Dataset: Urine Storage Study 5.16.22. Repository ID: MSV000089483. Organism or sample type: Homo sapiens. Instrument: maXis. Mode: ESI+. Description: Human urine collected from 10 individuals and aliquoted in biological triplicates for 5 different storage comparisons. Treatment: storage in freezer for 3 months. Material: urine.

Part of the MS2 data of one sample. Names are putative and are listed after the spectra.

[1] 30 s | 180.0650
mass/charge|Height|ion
77.0386|27|C6H5+ (loss of C3H5NO3)
78.0410|2|
95.0486|17|C6H7O+ (loss of C3H3NO2)
96.0521|3|
105.0338|100|C7H5O+ (loss of C2H5NO2)
106.0378|7|
124.0500|12|
133.0770|1|
134.0606|1|
136.0749|2|
138.0657|2|
163.0611|1|
178.1218|1|
[2] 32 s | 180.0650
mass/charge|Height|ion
77.0385|34|C6H5+ (loss of C3H5NO3)
78.0402|2|
95.0487|19|C6H7O+ (loss of C3H3NO2)
96.0529|2|
105.0339|100|C7H5O+ (loss of C2H5NO2)
106.0374|7|
122.0581|2|
124.0497|10|
134.0592|1|
136.0746|2|
138.0651|2|
163.0610|1|
178.1217|1|
[3] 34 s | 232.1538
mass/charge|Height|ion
84.0807|17|C5H10N+ (loss of C6H12O4)
85.0275|47|C4H5O2+ (loss of C7H17NO2)
85.0844|2|
95.0123|100|C5H3O2+ (loss of C6H19NO2)
96.0164|10|
98.0610|2|
124.0383|11|C6H6NO2+ (loss of C5H16O2)
125.0425|2|
125.1088|2|
126.0907|22|C7H12NO+ (loss of C4H10O3)
139.0022|4|
143.0883|2|
144.1010|4|C7H14NO2+ (loss of C4H8O2)
152.0348|4|
170.0436|7|
173.0814|3|
174.0916|2|
232.1530|2|precursor
[4] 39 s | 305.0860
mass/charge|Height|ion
85.0274|5|C4H5O2+
95.0116|10|C5H3O2+
96.0136|2|
99.0067|2|
101.0590|10|C5H9O2+
111.0452|4|
113.0239|6|C5H5O3+ (loss of C7H12O6)
126.0545|2|
127.0368|5|
128.0487|2|
129.0543|100|C6H9O3+ (loss of C6H8O6)
130.0623|12|
131.0345|3|
131.0724|3|
134.0560|2|
137.0602|2|
141.0184|21|C6H5O4+ (loss of C6H12O5)
142.0200|5|
[5] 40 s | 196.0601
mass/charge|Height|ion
65.0386|4|C5H5+ (loss of C4H5NO4)
92.0492|15|C6H6N+ (loss of C3H4O4)
93.0324|7|C6H5O+ (loss of C3H5NO3)
95.0609|2|
111.0439|8|C6H7O2+ (loss of C3H3NO2)
112.0395|3|
120.0436|44|C7H6NO+ (loss of C2H4O3)
121.0287|100|C7H5O2+ (loss of C2H5NO2)
122.0324|8|
122.0606|3|
133.0765|5|
134.0607|4|
140.0454|8|
146.0601|3|
150.0903|4|
151.0880|4|
178.0856|3|
194.1181|3|
[6] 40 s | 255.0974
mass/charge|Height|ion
81.0327|29|C5H5O+ (loss of C6H10N2O4)
84.0439|66|C4H6NO+ (loss of C7H9NO4)
84.0811|8|C5H10N+ (loss of C6H5NO5)
85.0290|13|C4H5O2+ (loss of C7H10N2O3)
95.0118|7|C5H3O2+ (loss of C6H12N2O3)
109.0290|23|C6H5O2+ (loss of C5H10N2O3)
120.0791|9|
121.0283|51|C7H5O2+ (loss of C4H10N2O3)
126.0542|10|C6H8NO2+ (loss of C5H7NO3)
130.0489|100|C5H8NO3+ (loss of C6H7NO2)
132.0780|7|
133.0881|9|
134.0953|8|C9H12N+ (loss of C2H3NO5)
148.1116|58|C10H14N+ (loss of CHNO5)
149.1145|8|
175.1236|14|
176.1045|8|
197.0660|7|
[7] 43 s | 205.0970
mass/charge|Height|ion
91.0541|8|C7H7+ (loss of C4H6N2O2)
115.0536|19|C9H7+ (loss of C2H6N2O2)
117.0578|13|C8H7N+•
118.0643|100|C8H8N+ (*c1c[nH]c2ccccc12)
119.0679|7|
130.0633|14|
132.0797|30|C9H10N+ (*Cc1c[nH]c2ccccc12)
142.0649|20|C10H8N+ (loss of CH5NO2)
143.0723|41|C10H9N+•
144.0801|37|C10H10N+ (loss of CH3NO2)
145.0767|14|
146.0596|77|C9H8NO+ (loss of C2H5NO)
147.0639|9|
159.0905|12|C10H11N2+ tryptophan immonium
160.0750|6|
170.0597|15|C11H8NO+ (loss of H2O + NH3)
187.0863|6|
188.0698|13|C11H10NO2+ (loss of NH3)
[8] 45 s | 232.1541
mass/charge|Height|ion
81.0336|2|
85.0281|100|C4H5O2+ (loss of C7H17NO2)
86.0310|4|
98.0598|5|
109.0586|1|
125.1063|4|
126.0900|20|
127.0930|2|
130.0502|2|
134.0588|2|
144.1019|12|C7H14NO2+ (loss of C4H8O2)
150.0560|2|
173.0780|5|
187.0870|2|
201.0703|2|
204.1027|2|
219.0485|2|
232.1509|4|precursor
[9] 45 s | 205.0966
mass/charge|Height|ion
91.0525|9|
115.0534|25|C9H7+ (loss of C2H6N2O2)
117.0574|14|C8H7N+•
118.0644|100|C8H8N+ (*c1c[nH]c2ccccc12)
130.0645|22|C9H8N+ indolylmethyl (quinolinium)
132.0431|5|
132.0796|25|C9H10N+ (*Cc1c[nH]c2ccccc12)
142.0643|19|C10H8N+ (loss of CH5NO2)
143.0722|41|C10H9N+•
144.0800|45|C10H10N+ (loss of CH3NO2)
145.0775|12|
146.0598|89|C9H8NO+ (loss of C2H5NO)
147.0620|10|
155.0605|7|
159.0916|21|C10H11N2+ tryptophan immonium
160.0755|8|
170.0586|14|C11H8NO+ (loss of H2O + NH3)
188.0693|11|C11H10NO2+ (loss of NH3)
[10] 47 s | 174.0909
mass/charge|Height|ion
81.0338|14|C5H5O+ (loss of C6H7N)
93.0572|6|C6H7N+•
100.0751|8|
107.0715|15|
115.0554|3|
117.0455|3|
117.0610|4|
118.0648|4|C8H8N+ (loss of C3H4O)
128.0486|4|C9H6N+ (loss of C2H6O)
130.0633|11|
131.0729|10|C9H9N+•
132.0800|12|C9H10N+ (loss of C2H2O)
144.0798|31|C10H10N+ (loss of CH2O)
145.0835|4|
146.0945|5|
148.1133|4|
172.0767|5|
174.0909|100|precursor
[11] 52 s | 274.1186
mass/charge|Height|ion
72.0810|2|
73.0639|3|
81.0339|4|
83.0596|4|C4H7N2+ (loss of C10H9NO3)
85.0278|10|C4H5O2+ (loss of C10H11N3O)
91.0539|12|C7H7+ (loss of C7H9N3O3)
92.0575|4|
93.0448|6|C5H5N2+ (loss of C9H11NO3)
95.0593|2|
105.0699|2|
110.0707|100|C5H8N3+ (loss of C9H8O3)
111.0760|3|
130.0516|3|
134.0587|4|C8H8NO+ (loss of C6H8N2O2)
153.0626|2|
156.0762|33|C6H10N3O2+ (loss of C8H6O)
157.0794|3|
228.1136|3|
[12] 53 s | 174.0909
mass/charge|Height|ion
81.0336|4|C5H5O+ (loss of C6H7N)
91.0545|3|C7H7+ (loss of C4H5NO)
93.0551|3|
94.0632|3|
100.0751|14|
103.0532|4|C8H7+ (loss of C3H5NO)
107.0716|10|C7H9N+•
126.0922|5|
128.0479|5|
130.0660|5|
131.0719|10|C9H9N+•
132.0804|6|C9H10N+ (loss of C2H2O)
144.0806|28|C10H10N+ (loss of CH2O)
145.0858|5|
146.0598|3|C9H8NO+ (loss of C2H4)
146.0961|8|C10H12N+ (loss of CO)
160.0623|3|
174.0904|100|precursor
[13] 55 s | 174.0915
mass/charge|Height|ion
91.0521|5|
93.0566|12|C6H7N+•
94.0640|4|C6H8N+ (loss of C5H4O)
100.0751|30|
101.0786|8|
107.0719|13|C7H9N+•
114.0902|5|
128.0482|11|C9H6N+ (loss of C2H6O)
130.0644|4|C9H8N+ (loss of C2H4O)
131.0715|12|C9H9N+•
132.0771|8|
135.0560|6|
144.0802|44|C10H10N+ (loss of CH2O)
145.0831|6|
146.0600|4|C9H8NO+ (loss of C2H4)
146.0963|6|C10H12N+ (loss of CO)
160.0695|5|
174.0906|100|precursor
[14] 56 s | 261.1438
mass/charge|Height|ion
83.0601|8|C4H7N2+ (loss of C7H14O5)
84.0444|90|C4H6NO+ (loss of C7H15NO4)
86.0952|24|C5H12N+ (loss of C6H9NO5)
91.0538|62|C7H7+ (loss of C4H14N2O5)
101.0710|7|C4H9N2O+ (loss of C7H12O4)
102.0557|7|
107.0498|9|C7H7O+ (loss of C4H14N2O4)
129.0662|6|C5H9N2O2+ (loss of C6H12O3)
130.0495|100|C5H8NO3+ (loss of C6H13NO2)
132.0397|7|
132.0992|6|
136.0746|13|C8H10NO+ (loss of C3H11NO4)
138.0905|5|C8H12NO+ (loss of C3H9NO4)
142.0289|6|
147.0750|6|C5H11N2O3+ (loss of C6H10O2)
157.0755|5|C10H9N2+ (loss of CH12O5)
158.0604|14|C10H8NO+ (loss of CH13NO4)
198.1112|9|C10H16NO3+ (loss of CH5NO2)
[15] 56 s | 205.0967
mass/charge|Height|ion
91.0543|12|C7H7+ (loss of C4H6N2O2)
115.0534|20|C9H7+ (loss of C2H6N2O2)
117.0581|15|
118.0645|100|C8H8N+ (*c1c[nH]c2ccccc12)
119.0677|9|
130.0650|18|C9H8N+ indolylmethyl (quinolinium)
132.0796|28|C9H10N+ (*Cc1c[nH]c2ccccc12)
142.0639|25|C10H8N+ (loss of CH5NO2)
143.0721|48|C10H9N+•
144.0798|47|C10H10N+ (loss of CH3NO2)
145.0797|6|
146.0595|90|C9H8NO+ (loss of C2H5NO)
147.0632|8|
155.0596|5|
159.0912|18|C10H11N2+ tryptophan immonium
160.0734|4|
170.0594|15|C11H8NO+ (loss of H2O + NH3)
188.0692|13|C11H10NO2+ (loss of NH3)
[16] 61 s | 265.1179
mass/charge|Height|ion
83.0602|4|C4H7N2+ (loss of C9H10O4)
84.0441|46|C4H6NO+ (loss of C9H11NO3)
85.0477|3|
91.0538|50|C7H7+ benzyl/tropylium
92.0570|3|
101.0701|3|C4H9N2O+ (loss of C9H8O3)
102.0554|2|C4H8NO2+ (loss of C9H9NO2)
129.0648|5|C5H9N2O2+ (loss of C8H8O2)
130.0492|100|C5H8NO3+ (*C(CCC(N)=O)C(=O)O)
131.0519|6|
136.0751|13|C8H10NO+ (*NC(=O)Cc1ccccc1)
137.0766|1|
146.0594|2|
147.0751|6|C5H11N2O3+ (*NC(CCC(N)=O)C(=O)O)
[17] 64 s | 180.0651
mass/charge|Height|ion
77.0384|31|C6H5+ (loss of C3H5NO3)
78.0348|4|
95.0488|20|C6H7O+ (loss of C3H3NO2)
96.0457|3|
105.0341|100|C7H5O+ (loss of C2H5NO2)
106.0369|8|
124.0492|4|
[18] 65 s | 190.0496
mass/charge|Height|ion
81.0328|7|C5H5O+ (loss of C5H3NO2)
89.0379|7|C7H5+ (loss of C3H3NO3)
94.0648|4|
107.0733|6|
108.0434|4|C6H6NO+ (loss of C4H2O2)
116.0486|24|C8H6N+ (loss of C2H2O3)
117.0550|7|
122.0599|7|
128.1066|5|
143.0736|5|
144.0438|41|C9H6NO+ (loss of CH2O2)
144.0809|12|
146.0590|15|C9H8NO+ (loss of CO2)
147.0653|8|
162.0543|100|C9H8NO2+ (loss of CO)
162.0899|5|
163.0559|11|
188.1062|29|
[19] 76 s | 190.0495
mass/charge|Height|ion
81.0313|1|
89.0387|10|C7H5+ (loss of C3H3NO3)
100.0761|1|
116.0489|26|C8H6N+ (loss of C2H2O3)
117.0523|2|
118.0651|1|
122.0592|1|
134.0602|2|C8H8NO+ (loss of C2O2)
144.0443|38|C9H6NO+ (loss of CH2O2)
144.0790|2|
145.0478|5|
146.0601|6|
147.0681|2|
160.0745|1|
162.0543|100|C9H8NO2+ (loss of CO)
163.0583|11|
188.1061|2|
190.0510|2|precursor
[20] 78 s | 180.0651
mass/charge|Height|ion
77.0384|29|C6H5+ (loss of C3H5NO3)
78.0420|2|
95.0487|17|C6H7O+ (loss of C3H3NO2)
96.0520|1|
105.0338|100|C7H5O+ (loss of C2H5NO2)
106.0374|7|

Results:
1 (180.0650): Composition C9H10NO3+; not identified further. Likely class: Benzene and substituted derivatives.
2 (180.0650): Composition C9H10NO3+; not identified further. Likely class: Benzene and substituted derivatives.
3 (232.1538): [M+H]+ of CAR 4:0, C11H21NO4 (rule-based lipid annotation).
4 (305.0860): C12H17O9+; most likely C12H16O9 as [M+H]+. No structure assigned. Likely class: Organooxygen compounds.
Chance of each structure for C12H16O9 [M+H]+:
- 0.16 CC1=C(OC2OC(C(=O)O)C(O)C(O)C2O)C(=O)C(C)O1 (in silico)
- 0.84 other
5 (196.0601): C9H10NO4+; most likely C9H9NO4 as [M+H]+. No structure assigned. Likely class: Benzene and substituted derivatives.
Chance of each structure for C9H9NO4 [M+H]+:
- 0.09 Salicyluric acid, O=C(O)CNC(=O)c1ccccc1O
- 0.05 4-Hydroxyhippuric acid, O=C(O)CNC(=O)c1ccc(O)cc1
- 0.04 m-Hydroxyhippuric acid, O=C(O)CNC(=O)c1cccc(O)c1
- 0.82 other
6 (255.0974): Composition C11H15N2O5+; not identified further. Likely class: Carboxylic acids and derivatives.
7 (205.0970): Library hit: Tryptophan; C11H12N2O2; [M+H]+; C(c1c[nH]c2ccccc12)C(N)C(=O)O. Class: Organoheterocyclic compounds > Indoles and derivatives.
8 (232.1541): Level 3: C11H21NO4 | [M+H]+ | CAR 4:0 or isomer. Class: acylcarnitine.
9 (205.0966): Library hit: Tryptophan; C11H12N2O2; [M+H]+; NC(Cc1c[nH]c2ccccc12)C(=O)O. (Organoheterocyclic compounds > Indoles and derivatives)
10 (174.0909): Composition C11H12NO+; not identified further.
Chance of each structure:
- 0.06 C[n+]1cccc(Cc2ccco2)c1 as [M]+ (in silico)
- 0.04 5-(furan-2-ylmethyl)-2-methylpyridine, Cc1ccc(Cc2ccco2)cn1 as [M+H]+
- 0.90 other
11 (274.1186): C14H16N3O3+; most likely C14H15N3O3 as [M+H]+. No structure assigned. Likely class: Carboxylic acids and derivatives.
Chance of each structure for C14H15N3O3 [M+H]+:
- 0.49 O=C(Cc1ccccc1)NC(Cc1cnc[nH]1)C(=O)O
- 0.51 other
12 (174.0909): Composition C11H12NO+; not identified further.
13 (174.0915): Composition C11H12NO+; not identified further.
14 (261.1438): C11H21N2O5+; most likely C11H20N2O5 as [M+H]+. No structure assigned. Likely class: Carboxylic acids and derivatives.
15 (205.0967): [M+H]+ of Tryptophan (C11H12N2O2); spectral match. NC(Cc1c[nH]c2ccccc12)C(=O)O. Class: Indoles and derivatives.
16 (265.1179): Neutral formula C13H16N2O4 ([M+H]+); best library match Phenylacetylglutamine, SMILES C(CCC(N)=O)(NC(=O)Cc1ccccc1)C(=O)O. Compound class: Carboxylic acids and derivatives.
17 (180.0651): Composition C9H10NO3+; not identified further. Likely class: Benzene and substituted derivatives.
18 (190.0496): C10H8NO3+; most likely C10H7NO3 as [M+H]+. No structure assigned.
19 (190.0495): Formula C10H7NO3, ion [M+H]+. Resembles Kynurenic acid (c1ccc2c(=O)cc(C(=O)O)[nH]c2c1) but not peak for peak; possibly an isomer. Ambiguous: 1-oxo-1,2-dihydroisoquinoline-3-carboxylic acid (O=C(O)c1cc2ccccc2c(=O)[nH]1) fits too. Class: Organoheterocyclic compounds / Quinolines and derivatives.
20 (180.0651): Composition C9H10NO3+; not identified further. Likely class: Benzene and substituted derivatives.
